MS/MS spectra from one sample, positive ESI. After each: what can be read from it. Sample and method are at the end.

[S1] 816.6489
124.9992	2
184.0728	71	C5H15NO4P+
522.3550	2
629.5508	2
630.5528	2
631.5563	11	C40H73NO4+•
675.5302	6	C38H76O7P+
758.5687	100	C42H81NO8P+
808.5861	89
Interpretation: Lipid: PC 38:1 (C46H90NO8P, [M+H]+). It comes off at 374 s.

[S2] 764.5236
239.2370	2
282.2799	1
313.2746	4	C19H37O3+
354.2804	3
385.2751	3
436.2838	1
454.2939	1
579.5348	53	C37H71O4+
621.5222	3
623.5036	100	C41H67O4+
624.5506	1
624.7797	1
624.9442	2
625.1379	6
625.5165	3
746.5728	2
762.0876	3
764.5252	58	C43H75NO8P+ precursor
Interpretation: Level 3: PE 38:6 | C43H74NO8P | [M+H]+. Only the total of carbons and double bonds is known. It comes off at 375 s.

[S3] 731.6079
86.0978	2
104.1079	1
125.0002	4	C2H6O4P+
166.0629	1
184.0733	49	C5H15NO4P+
184.8569	4
184.9632	3
185.0657	3
185.1685	3
264.2684	1
530.5286	1
654.5231	1
713.5962	12	C41H82N2O5P+
729.2773	6
731.6058	100	C41H84N2O6P+ precursor
Interpretation: Level 3: SM 36:1;O2 | C41H83N2O6P | [M+H]+. Only the total of carbons and double bonds is known. It comes off at 382 s.

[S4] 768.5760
184.0734	3
253.2533	2
327.2908	4
339.2909	1
340.2938	2
341.2965	1
577.6927	2
579.5349	100	C37H71O4+
625.5207	4
626.5238	5	C37H73NO4P+
627.5263	38
731.6093	2
751.5499	19	C40H80O10P+
Interpretation: phosphatidylglycerol (or its isomer BMP); PG 34:0; C40H79O10P; [M+NH4]+. Only the total of carbons and double bonds is known. It comes off at 382 s.

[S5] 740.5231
203.1796	3
239.2374	2
269.2269	2
313.2740	23	C19H37O3+
330.2799	3
359.2609	1
361.2745	2
367.2847	2
436.2817	1
454.2950	2
597.5993	3
599.5032	100	C39H67O4+
601.1062	2
722.5192	3
738.1635	2
740.5238	65	C41H75NO8P+ precursor
Interpretation: phosphatidylethanolamine; PE 36:4; C41H74NO8P; [M+H]+. It comes off at 378 s.

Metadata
Source: Mus musculus
Run details: time: 1 year old; genotype: wild type; material: retinal tissue
Dataset: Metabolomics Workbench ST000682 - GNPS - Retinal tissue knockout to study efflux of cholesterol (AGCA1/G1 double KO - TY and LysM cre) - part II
